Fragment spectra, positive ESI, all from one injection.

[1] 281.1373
  93.067: I = 10
  109.064: I = 10 C7H9O+
  109.098: I = 7
  117.068: I = 11
  119.085: I = 7 C9H11+
  123.081: I = 15
  125.022: I = 75 C6H5O3+
  125.057: I = 9
  143.087: I = 8
  149.093: I = 8
  151.073: I = 18 C9H11O2+
  153.053: I = 10 C8H9O3+
  154.060: I = 54
  157.102: I = 7
  159.078: I = 13 C11H11O+
  161.057: I = 27
  163.073: I = 12
  167.070: I = 11
  168.076: I = 7
  175.074: I = 7 C11H11O2+
  177.089: I = 12 C11H13O2+
  179.069: I = 18 C10H11O3+
  193.085: I = 100 C11H13O3+
  194.088: I = 14
  221.115: I = 19 C13H17O3+
  236.102: I = 22 C13H16O4+•
  237.110: I = 7 C13H17O4+
  281.136: I = 12 C15H21O5+ (precursor)
What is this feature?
Composition C15H21O5+; not identified further. Estimated probability 0.92. Observed at 3.3 min.

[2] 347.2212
  93.069: I = 2
  95.084: I = 3
  107.083: I = 5
  109.100: I = 4
  111.043: I = 2
  121.100: I = 5 C9H13+
  123.043: I = 1
  133.100: I = 1
  135.115: I = 11 C10H15+
  136.119: I = 1
  139.038: I = 100 C7H7O3+
  140.041: I = 9
  141.051: I = 3
  149.131: I = 2
  153.053: I = 2
  165.053: I = 1
  167.068: I = 2
  177.161: I = 2
  181.085: I = 2
  191.178: I = 30 C14H23+
  192.182: I = 4
  195.102: I = 2
  207.101: I = 3
  209.044: I = 8
  233.118: I = 2
  329.211: I = 6
  330.213: I = 1
  347.219: I = 2 C21H31O4+ (precursor)
Which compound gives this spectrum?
Ion C21H31O4+, likely [M+H]+ of C21H30O4; structure open. Estimated probability 0.95. Observed at 4.2 min.
Possible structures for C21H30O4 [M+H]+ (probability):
22% Cc1cc(=O)c2c(o1)OC1(C)C(CCC3C(C)(C)C(O)CCC31C)C2
8% Cc1cc(=O)c2c(o1)OC1(C)CCC3C(C)(C)C(O)CCC3(C)C1C2 (in silico)
70% something else

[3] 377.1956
  99.006: I = 30 C4H3O3+
  109.063: I = 20 C7H9O+
  123.042: I = 72
  131.084: I = 41 C10H11+
  133.100: I = 18 C10H13+
  141.053: I = 82 C7H9O3+
  145.099: I = 21
  157.099: I = 24 C12H13+
  159.115: I = 61 C12H15+
  161.095: I = 18 C11H13O+
  171.079: I = 18 C12H11O+
  171.116: I = 36 C13H15+
  173.131: I = 93 C13H17+
  185.131: I = 46 C14H17+
  186.103: I = 44 C13H14O+•
  189.125: I = 20 C13H17O+
  201.126: I = 100 C14H17O+
  209.131: I = 45 C16H17+
  213.126: I = 33 C15H17O+
  219.137: I = 39 C14H19O2+
  225.126: I = 18 C16H17O+
  237.127: I = 36
  253.120: I = 34
  255.137: I = 29
  281.117: I = 26
  299.127: I = 21
  341.175: I = 32
  359.184: I = 19
What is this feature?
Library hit: 8-hydroxy-2,7,7,11,15-pentamethyl-5,12,16-trioxapentacyclo[9.8.0.0,.0,.0,]nonadec-13(18)-ene-3,17-dione; C21H28O6; [M+H]+; CC1CC2=C(CC3C(C)(CCC4(O)C(C)(C)C5OC5C(=O)C34C)O2)C(=O)O1. Observed at 3.8 min.

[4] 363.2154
  95.085: I = 11 C7H11+
  119.083: I = 22
  121.098: I = 16
  123.043: I = 46
  131.083: I = 12
  133.099: I = 29
  139.038: I = 100 C7H7O3+
  141.053: I = 50 C7H9O3+
  145.100: I = 48 C11H13+
  149.095: I = 15 C10H13O+
  155.068: I = 11
  157.097: I = 16
  159.113: I = 24
  161.132: I = 12 C12H17+
  163.146: I = 22 C12H19+
  173.095: I = 11 C12H13O+
  173.131: I = 18 C13H17+
  175.147: I = 12 C13H19+
  185.129: I = 13
  187.147: I = 100 C14H19+
  188.150: I = 14
  189.161: I = 20
  190.166: I = 11
  199.147: I = 54 C15H19+
  205.158: I = 39
  217.156: I = 14 C15H21O+
  327.196: I = 24
  363.215: I = 24 C21H31O5+ (precursor)
Annotation?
Composition C21H31O5+; not identified further. Likely class: Naphthopyrans. Estimated probability 1.00. Observed at 3.9 min.

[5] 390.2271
  72.079: I = 7
  105.068: I = 8 C8H9+
  114.090: I = 8 C6H12NO+
  117.068: I = 13 C9H9+
  131.047: I = 14 C9H7O+
  131.084: I = 100 C10H11+
  132.086: I = 8
  133.027: I = 83 C8H5O2+
  134.030: I = 9
  143.047: I = 9 C10H7O+
  143.084: I = 10 C11H11+
  145.099: I = 35 C11H13+
  147.043: I = 12 C9H7O2+
  147.079: I = 7 C10H11O+
  149.059: I = 19 C9H9O2+
  157.101: I = 7 C12H13+
  159.078: I = 8 C11H11O+
  161.058: I = 45 C10H9O2+
  171.079: I = 8 C12H11O+
  175.074: I = 10 C11H11O2+
  185.129: I = 7
  187.146: I = 7 C14H19+
  189.089: I = 13 C12H13O2+
  195.114: I = 9
  203.142: I = 10 C14H19O+
  213.127: I = 10
  231.137: I = 58
  232.140: I = 7
Best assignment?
Composition C22H32NO5+; not identified further. Likely class: Naphthofurans. Estimated probability 1.00. Observed at 4.1 min.

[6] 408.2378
  72.080: I = 6 C4H10N+
  114.089: I = 14
  117.068: I = 6
  118.086: I = 8 C5H12NO2+
  131.046: I = 9
  131.084: I = 100 C10H11+
  132.088: I = 8
  133.027: I = 95 C8H5O2+
  134.030: I = 8
  143.084: I = 6 C11H11+
  145.100: I = 36 C11H13+
  147.042: I = 7
  149.059: I = 19 C9H9O2+
  157.099: I = 6 C12H13+
  159.078: I = 10 C11H11O+
  160.097: I = 7
  161.058: I = 33 C10H9O2+
  163.075: I = 9 C10H11O2+
  171.078: I = 6
  175.073: I = 15 C11H11O2+
  185.131: I = 8 C14H17+
  187.147: I = 9 C14H19+
  189.090: I = 6 C12H13O2+
  195.118: I = 10
  203.142: I = 9 C14H19O+
  213.126: I = 21 C15H17O+
  231.137: I = 66 C15H19O2+
  232.140: I = 11
Which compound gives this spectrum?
Composition C22H34NO6+; not identified further. Likely class: Naphthofurans. Estimated probability 1.00. Observed at 4.1 min.

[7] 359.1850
  93.067: I = 4
  111.043: I = 4 C6H7O2+
  119.083: I = 6
  121.062: I = 5
  123.080: I = 5 C8H11O+
  133.102: I = 4
  139.038: I = 100 C7H7O3+
  140.040: I = 5
  143.084: I = 4
  147.079: I = 5 C10H11O+
  149.095: I = 9 C10H13O+
  157.099: I = 6
  159.115: I = 5 C12H15+
  161.095: I = 9 C11H13O+
  161.131: I = 5 C12H17+
  170.107: I = 5
  173.131: I = 6 C13H17+
  175.143: I = 4
  185.130: I = 18
  187.149: I = 5
  203.141: I = 25 C14H19O+
  204.146: I = 9
  215.142: I = 7
  239.141: I = 20 C17H19O+
  313.144: I = 8
  323.164: I = 6
  341.173: I = 8 C21H25O4+
  359.184: I = 5 C21H27O5+ (precursor)
Which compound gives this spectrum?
Ion C21H27O5+, likely [M+H]+ of C21H26O5; structure open. Likely class: Naphthopyrans. Estimated probability 0.93. Observed at 3.6 min.

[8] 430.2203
  101.060: I = 1
  119.083: I = 2
  121.098: I = 2
  133.100: I = 2
  145.099: I = 1
  147.116: I = 1
  157.102: I = 3
  159.114: I = 2
  175.110: I = 1
  182.078: I = 100 C7H13NNaO3+
  183.082: I = 7
  207.063: I = 1
  253.196: I = 6
  254.202: I = 2
  271.130: I = 27 C17H19O3+
  271.206: I = 11
  272.137: I = 4
  272.208: I = 2
  289.139: I = 4 C15H22NaO4+
  290.144: I = 1
  413.307: I = 1
  430.220: I = 67 C22H33NNaO6+ (precursor)
Which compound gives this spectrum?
[M+Na]+ of C22H33NO6. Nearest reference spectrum Berkedrimane B, CC(=O)NC(C(=O)OC1CCC(C)(C)C2CC=C3C(=O)OCC3(O)C12C)C(C)C; the fit is partial, so an isomer is as likely. Belongs to Organoheterocyclic compounds > Naphthofurans. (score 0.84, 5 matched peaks). Observed at 4.1 min.

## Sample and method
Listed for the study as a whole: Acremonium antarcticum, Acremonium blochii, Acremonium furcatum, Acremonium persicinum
Acquired on: impact HD
Preparation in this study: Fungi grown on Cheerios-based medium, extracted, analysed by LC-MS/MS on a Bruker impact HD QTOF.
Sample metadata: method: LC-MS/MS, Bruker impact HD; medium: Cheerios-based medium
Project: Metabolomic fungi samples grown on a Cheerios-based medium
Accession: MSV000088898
